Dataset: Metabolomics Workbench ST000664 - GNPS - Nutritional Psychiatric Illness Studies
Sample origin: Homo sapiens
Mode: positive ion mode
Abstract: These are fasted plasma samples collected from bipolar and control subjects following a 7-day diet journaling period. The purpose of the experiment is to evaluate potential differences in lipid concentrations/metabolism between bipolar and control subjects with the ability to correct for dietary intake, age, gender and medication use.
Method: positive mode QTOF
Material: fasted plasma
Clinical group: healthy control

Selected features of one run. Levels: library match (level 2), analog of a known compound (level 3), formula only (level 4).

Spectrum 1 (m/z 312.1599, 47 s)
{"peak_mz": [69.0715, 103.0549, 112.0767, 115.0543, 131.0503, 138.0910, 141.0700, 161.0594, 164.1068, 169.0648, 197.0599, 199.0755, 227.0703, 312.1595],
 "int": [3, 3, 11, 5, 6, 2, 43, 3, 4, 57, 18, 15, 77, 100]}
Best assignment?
Ion formula C19H22NO3+; adduct and structure open. Class: Benzodioxoles.
Fragment ions: 112.0767 = C6H10NO+; 115.0543 = C9H7+ loss of C10H15NO3; 131.0503 = C9H7O+ loss of C10H15NO2; 141.0700 = C11H9+ loss of C8H13NO3; 164.1068 = C10H14NO+ loss of C9H8O2; 169.0648 = C12H9O+ loss of C7H13NO2; 197.0599 = C13H9O2+ loss of C6H13NO; 199.0755 = C13H11O2+ loss of C6H11NO; 227.0703 = C14H11O3+ loss of C5H11N; 312.1595 = C19H22NO3+ precursor

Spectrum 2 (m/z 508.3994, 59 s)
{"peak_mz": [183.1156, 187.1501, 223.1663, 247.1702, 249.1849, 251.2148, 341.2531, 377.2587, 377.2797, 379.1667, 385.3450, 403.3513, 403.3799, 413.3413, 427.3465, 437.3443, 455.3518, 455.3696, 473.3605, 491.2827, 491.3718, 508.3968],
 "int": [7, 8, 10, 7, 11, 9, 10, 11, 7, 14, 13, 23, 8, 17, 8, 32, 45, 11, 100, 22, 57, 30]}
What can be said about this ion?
C30H54NO5+; most likely C30H50O5 as [M+NH4]+. No structure assigned.
Fragment ions: 247.1702 = C16H23O2+; 249.1849 = C16H25O2+; 377.2587 = C22H35NO4+•; 385.3450 = C27H45O+ loss of C3H9NO4; 403.3799 = C24H51O4+ loss of C6H3NO; 413.3413 = C28H45O2+ loss of C2H9NO3; 437.3443 = C30H45O2+ loss of H9NO3; 455.3518 = C30H47O3+ loss of 2 H2O + NH3; 473.3605 = C30H49O4+ loss of H2O + NH3; 491.3718 = C30H51O5+ loss of NH3; 508.3968 = C30H54NO5+ precursor

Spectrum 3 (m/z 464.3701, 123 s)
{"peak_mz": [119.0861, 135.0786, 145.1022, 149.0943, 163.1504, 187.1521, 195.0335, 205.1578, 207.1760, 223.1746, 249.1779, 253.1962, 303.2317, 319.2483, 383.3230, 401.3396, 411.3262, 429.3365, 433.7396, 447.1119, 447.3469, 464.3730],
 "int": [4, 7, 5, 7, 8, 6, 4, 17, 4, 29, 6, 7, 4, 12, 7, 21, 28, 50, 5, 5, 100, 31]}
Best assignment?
Level 4: C26H51NO4 | [M+Na]+.
Fragment ions: 135.0786 = C7H12NaO+; 145.1022 = C11H13+; 149.0943 = C8H14NaO+; 205.1578 = C12H22NaO+; 253.1962 = C19H25+; 303.2317 = C18H32NaO2+ loss of C8H19NO2; 401.3396 = C25H46NaO2+ loss of CH5NO2; 447.3469 = C26H48NaO4+ loss of NH3; 464.3730 = C26H51NNaO4+ precursor

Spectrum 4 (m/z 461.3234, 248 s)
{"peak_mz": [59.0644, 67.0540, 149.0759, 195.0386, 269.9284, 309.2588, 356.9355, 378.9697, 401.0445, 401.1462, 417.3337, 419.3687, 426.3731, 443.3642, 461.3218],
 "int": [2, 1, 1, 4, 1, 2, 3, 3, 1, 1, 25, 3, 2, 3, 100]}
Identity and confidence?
C26H46NaO5+; most likely C26H46O5 as [M+Na]+. No structure assigned. Another ion of the same compound would help confirm this.
Fragment ions: 309.2588 = C23H33+ loss of C3H13NaO5; 417.3337 = C25H46NaO3+ loss of CO2; 461.3218 = C26H46NaO5+ precursor

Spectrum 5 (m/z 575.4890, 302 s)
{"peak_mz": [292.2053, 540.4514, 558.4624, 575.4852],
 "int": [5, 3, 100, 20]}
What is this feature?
Ion formula probably C34H63N4O3+.
Fragment ions: 292.2053 = C21H26N+; 558.4624 = C34H60N3O3+ loss of NH3; 575.4852 = C34H63N4O3+ precursor

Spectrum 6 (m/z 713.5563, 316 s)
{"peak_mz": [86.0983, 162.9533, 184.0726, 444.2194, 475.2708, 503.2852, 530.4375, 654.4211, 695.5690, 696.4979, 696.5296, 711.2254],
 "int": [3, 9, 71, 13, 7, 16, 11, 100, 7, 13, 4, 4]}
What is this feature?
Formula only (level 4): ion C40H78N2O6P+; adduct uncertain.
Fragment ions: 162.9533 = C2N2O5P+; 184.0726 = C5H15NO4P+; 530.4375 = C30H61NO4P+ loss of C10H17NO2

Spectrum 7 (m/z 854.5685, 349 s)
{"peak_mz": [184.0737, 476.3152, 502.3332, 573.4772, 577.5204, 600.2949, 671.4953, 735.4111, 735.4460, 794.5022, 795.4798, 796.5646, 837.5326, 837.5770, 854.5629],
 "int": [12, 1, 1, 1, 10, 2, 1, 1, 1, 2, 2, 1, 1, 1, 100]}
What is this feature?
Lipid: PC 42:10 (C50H80NO8P, [M+H]+). Only the total of carbons and double bonds is known.
Fragment ions: 184.0737 = C5H15NO4P+; 577.5204 = C37H69O4+; 796.5646 = C48H79NO6P+ loss of C2H2O2; 854.5629 = C50H81NO8P+ precursor

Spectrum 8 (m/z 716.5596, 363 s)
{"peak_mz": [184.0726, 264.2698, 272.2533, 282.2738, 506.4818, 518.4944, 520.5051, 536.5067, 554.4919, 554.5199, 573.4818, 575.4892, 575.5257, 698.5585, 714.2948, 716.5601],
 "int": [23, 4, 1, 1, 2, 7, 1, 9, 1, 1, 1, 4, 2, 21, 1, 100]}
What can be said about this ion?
[M+H]+ of PC O-32:2, C40H78NO7P (rule-based lipid annotation).
Fragment ions: 184.0726 = C5H15NO4P+; 264.2698 = C18H34N+; 518.4944 = C34H64NO2+ loss of C6H15O5P; 536.5067 = C34H66NO3+ loss of C6H13O4P; 716.5601 = C40H79NO7P+ precursor

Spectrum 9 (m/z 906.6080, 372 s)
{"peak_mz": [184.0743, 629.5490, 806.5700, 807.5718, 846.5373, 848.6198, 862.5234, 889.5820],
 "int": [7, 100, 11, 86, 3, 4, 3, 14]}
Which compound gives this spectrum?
Ion formula C47H89NO13P+; adduct and structure open. Class: Glycerophospholipids.
Fragment ions: 184.0743 = C5H15NO4P+; 629.5490 = C41H73O4+; 806.5700 = C46H81NO8P+ loss of CH8O5; 889.5820 = C47H86O13P+ loss of NH3

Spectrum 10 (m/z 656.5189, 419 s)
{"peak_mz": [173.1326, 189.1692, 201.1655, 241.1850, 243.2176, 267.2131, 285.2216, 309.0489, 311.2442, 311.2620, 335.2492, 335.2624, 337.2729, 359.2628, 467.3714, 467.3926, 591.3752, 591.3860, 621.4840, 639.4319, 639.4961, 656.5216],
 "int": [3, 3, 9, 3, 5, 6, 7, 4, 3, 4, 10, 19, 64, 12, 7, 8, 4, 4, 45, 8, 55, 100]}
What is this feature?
Ion formula C41H70NO5+; adduct and structure open. Class: Glycerolipids.
Fragment ions: 173.1326 = C13H17+; 201.1655 = C15H21+; 285.2216 = C20H29O+; 335.2624 = C24H33N+•; 337.2729 = C21H37O3+; 359.2628 = C26H33N+•; 467.3714 = C28H51O5+ loss of C13H19N; 639.4961 = C41H67O5+ loss of NH3; 656.5216 = C41H70NO5+ precursor

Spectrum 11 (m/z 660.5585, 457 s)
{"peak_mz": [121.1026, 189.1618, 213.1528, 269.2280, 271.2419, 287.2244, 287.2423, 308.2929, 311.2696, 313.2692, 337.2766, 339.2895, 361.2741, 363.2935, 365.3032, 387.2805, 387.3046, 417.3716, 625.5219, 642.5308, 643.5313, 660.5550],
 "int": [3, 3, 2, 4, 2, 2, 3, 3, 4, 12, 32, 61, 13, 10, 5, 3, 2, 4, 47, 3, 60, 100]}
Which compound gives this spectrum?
Ion formula C41H74NO5+; adduct and structure open. Class: Glycerolipids.
Fragment ions: 269.2280 = C20H29+; 339.2895 = C21H39O3+; 361.2741 = C23H37O3+; 363.2935 = C26H37N+•; 417.3716 = C28H49O2+; 625.5219 = C41H69O4+ loss of H2O + NH3; 643.5313 = C41H71O5+ loss of NH3; 660.5550 = C41H74NO5+ precursor

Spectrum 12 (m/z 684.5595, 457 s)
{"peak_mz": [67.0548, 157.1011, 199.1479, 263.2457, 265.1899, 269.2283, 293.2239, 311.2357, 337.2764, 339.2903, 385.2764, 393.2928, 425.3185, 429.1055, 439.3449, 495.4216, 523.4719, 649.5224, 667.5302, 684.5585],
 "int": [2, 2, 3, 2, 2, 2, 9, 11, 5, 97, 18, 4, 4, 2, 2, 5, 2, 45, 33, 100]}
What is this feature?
C43H74NO5+; most likely C43H70O5 as [M+NH4]+. No structure assigned. Class: Glycerolipids.
Fragment ions: 311.2357 = C22H31O+; 339.2903 = C21H39O3+; 385.2764 = C25H37O3+; 495.4216 = C34H55O2+ loss of C9H19NO3; 649.5224 = C43H69O4+ loss of H2O + NH3; 667.5302 = C43H71O5+ loss of NH3; 684.5585 = C43H74NO5+ precursor

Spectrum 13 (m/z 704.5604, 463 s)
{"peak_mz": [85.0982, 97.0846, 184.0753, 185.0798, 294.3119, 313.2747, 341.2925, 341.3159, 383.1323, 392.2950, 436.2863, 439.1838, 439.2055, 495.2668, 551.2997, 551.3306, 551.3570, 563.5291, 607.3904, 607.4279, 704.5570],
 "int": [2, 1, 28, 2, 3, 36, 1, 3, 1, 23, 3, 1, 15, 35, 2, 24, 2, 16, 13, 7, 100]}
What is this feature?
Lipid: PC O-31:1 (C39H78NO7P, [M+H]+).
Fragment ions: 184.0753 = C12H10NO+; 313.2747 = C19H37O3+; 392.2950 = C20H43NO4P+; 704.5570 = C39H79NO7P+ precursor

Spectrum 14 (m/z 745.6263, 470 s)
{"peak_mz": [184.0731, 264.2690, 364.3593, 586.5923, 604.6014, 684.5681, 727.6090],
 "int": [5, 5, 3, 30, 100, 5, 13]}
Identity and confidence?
Ion formula C42H86N2O6P+; adduct and structure open. Class: Organic phosphoric acids and derivatives.
Fragment ions: 184.0731 = C5H15NO4P+; 264.2690 = C18H34N+; 586.5923 = C40H76NO+ loss of C2H10NO5P; 604.6014 = C40H78NO2+ loss of C2H8NO4P; 684.5681 = C40H79NO5P+ loss of C2H7NO; 727.6090 = C42H84N2O5P+ loss of H2O

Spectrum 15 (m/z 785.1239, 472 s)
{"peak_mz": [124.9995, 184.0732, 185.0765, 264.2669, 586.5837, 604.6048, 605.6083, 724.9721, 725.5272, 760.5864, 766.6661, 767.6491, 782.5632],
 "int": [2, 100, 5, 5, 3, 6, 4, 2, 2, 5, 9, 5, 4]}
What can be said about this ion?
No confident match or formula.

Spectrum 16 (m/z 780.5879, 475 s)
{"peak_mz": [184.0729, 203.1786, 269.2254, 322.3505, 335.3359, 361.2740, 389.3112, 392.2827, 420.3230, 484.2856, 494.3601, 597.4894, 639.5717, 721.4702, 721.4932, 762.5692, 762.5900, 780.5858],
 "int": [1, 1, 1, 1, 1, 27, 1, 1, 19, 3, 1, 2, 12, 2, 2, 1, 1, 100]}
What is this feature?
Level 3: C45H82NO7P | [M+H]+ | PE O-40:5 or isomer. (ether phosphatidylethanolamine).
Fragment ions: 184.0729 = C5H15NO4P+; 203.1786 = C15H23+; 269.2254 = C20H29+; 361.2740 = C23H37O3+; 420.3230 = C22H47NO4P+; 484.2856 = C25H43NO6P+; 494.3601 = C25H53NO6P+; 639.5717 = C43H75O3+ loss of C2H8NO4P; 780.5858 = C45H83NO7P+ precursor

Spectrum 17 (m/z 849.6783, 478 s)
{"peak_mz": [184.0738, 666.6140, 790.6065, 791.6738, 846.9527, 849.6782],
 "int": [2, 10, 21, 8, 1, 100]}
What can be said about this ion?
[M+Na]+ of SM 43:2;O2, C48H95N2O6P.
Fragment ions: 790.6065 = C45H86NNaO6P+ loss of C3H9N; 791.6738 = C46H93N2NaO4P+ loss of C2H2O2; 849.6782 = C48H95N2NaO6P+ precursor

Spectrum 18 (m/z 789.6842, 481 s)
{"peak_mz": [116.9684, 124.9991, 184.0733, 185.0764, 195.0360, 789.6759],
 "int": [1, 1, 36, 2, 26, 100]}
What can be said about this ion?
SM 40:0;O2, C45H93N2O6P, [M+H]+; sphingomyelin by its class-specific fragments.
Fragment ions: 184.0733 = C5H15NO4P+

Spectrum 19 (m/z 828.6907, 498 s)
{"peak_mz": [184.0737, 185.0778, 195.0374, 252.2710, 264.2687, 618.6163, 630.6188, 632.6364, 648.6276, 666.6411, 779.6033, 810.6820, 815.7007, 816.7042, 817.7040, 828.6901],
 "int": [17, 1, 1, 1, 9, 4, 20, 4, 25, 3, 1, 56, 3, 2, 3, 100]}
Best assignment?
Tentative: HexCer 42:1;O3 (C48H93NO9, [M+H]+). Class: hexosylceramide.
Fragment ions: 184.0737 = C9H12O4+•; 264.2687 = C18H34N+; 618.6163 = C41H80NO2+; 630.6188 = C42H80NO2+ loss of C6H14O7; 648.6276 = C42H82NO3+ loss of C6H12O6; 810.6820 = C48H92NO8+ loss of H2O; 828.6901 = C48H94NO9+ precursor

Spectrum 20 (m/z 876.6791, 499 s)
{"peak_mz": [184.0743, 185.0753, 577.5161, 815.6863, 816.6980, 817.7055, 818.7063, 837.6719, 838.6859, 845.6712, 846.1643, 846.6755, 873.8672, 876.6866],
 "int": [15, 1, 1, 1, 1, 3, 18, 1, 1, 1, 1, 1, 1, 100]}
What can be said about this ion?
Lipid: PC O-44:6 (C52H94NO7P, [M+H]+).
Fragment ions: 184.0743 = C5H15NO4P+; 837.6719 = C50H94O7P+ loss of C2HN; 846.6755 = C51H93NO6P+ loss of CH2O; 876.6866 = C52H95NO7P+ precursor

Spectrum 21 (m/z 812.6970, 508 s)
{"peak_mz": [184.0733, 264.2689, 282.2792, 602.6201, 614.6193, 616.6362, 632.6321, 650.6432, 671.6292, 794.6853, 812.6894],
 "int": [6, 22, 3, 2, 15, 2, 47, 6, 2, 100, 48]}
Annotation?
Ion formula C48H94NO8+; adduct and structure open. Class: Sphingolipids.
Fragment ions: 264.2689 = C18H34N+; 632.6321 = C42H82NO2+ loss of C6H12O6; 650.6432 = C42H84NO3+ loss of C6H10O5; 794.6853 = C48H92NO7+ loss of H2O

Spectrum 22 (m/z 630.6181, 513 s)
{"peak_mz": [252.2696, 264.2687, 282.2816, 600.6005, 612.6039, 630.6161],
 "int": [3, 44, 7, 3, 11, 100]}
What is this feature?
Ion formula C42H80NO2+; adduct and structure open. Class: Sphingolipids.
Fragment ions: 252.2696 = C17H34N+; 264.2687 = C18H34N+; 282.2816 = C18H36NO+

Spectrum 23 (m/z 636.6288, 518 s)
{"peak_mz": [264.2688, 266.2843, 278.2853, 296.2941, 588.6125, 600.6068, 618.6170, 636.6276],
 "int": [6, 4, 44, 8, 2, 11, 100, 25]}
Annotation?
C41H82NO3+; most likely C41H81NO3 as [M+H]+. No structure assigned. Class: Sphingolipids.
Fragment ions: 264.2688 = C18H34N+; 266.2843 = C18H36N+; 278.2853 = C19H36N+; 296.2941 = C19H38NO+; 600.6068 = C41H78NO+ loss of 2 H2O; 618.6170 = C41H80NO2+ loss of H2O; 636.6276 = C41H82NO3+ precursor

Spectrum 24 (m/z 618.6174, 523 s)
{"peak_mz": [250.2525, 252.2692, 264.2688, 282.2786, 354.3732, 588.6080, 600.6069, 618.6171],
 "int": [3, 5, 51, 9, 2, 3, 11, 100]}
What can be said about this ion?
Cer 18:1;O2/23:0, C41H81NO3, [M+H-H2O]+; ceramide by its class-specific fragments. Double-bond positions are not determined.
Fragment ions: 250.2525 = C17H32N+; 252.2692 = C17H34N+; 264.2688 = C18H34N+; 282.2786 = C18H36NO+; 588.6080 = C40H78NO+ loss of CH2O; 600.6069 = C41H78NO+ loss of H2O; 618.6171 = C41H80NO2+ precursor

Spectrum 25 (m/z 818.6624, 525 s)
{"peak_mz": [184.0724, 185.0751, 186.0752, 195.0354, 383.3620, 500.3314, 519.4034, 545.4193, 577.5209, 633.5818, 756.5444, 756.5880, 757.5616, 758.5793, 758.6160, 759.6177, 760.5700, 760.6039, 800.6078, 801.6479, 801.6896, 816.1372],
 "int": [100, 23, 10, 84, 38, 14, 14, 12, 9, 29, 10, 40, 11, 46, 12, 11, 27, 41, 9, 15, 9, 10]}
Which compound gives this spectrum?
Level 3: PC 38:0 | C46H92NO8P | [M+H]+.
Fragment ions: 184.0724 = C9H12O4+•; 577.5209 = C37H69O4+; 633.5818 = C41H77O4+ loss of C5H16NO4P; 756.5880 = C43H83NO7P+ loss of C3H10O
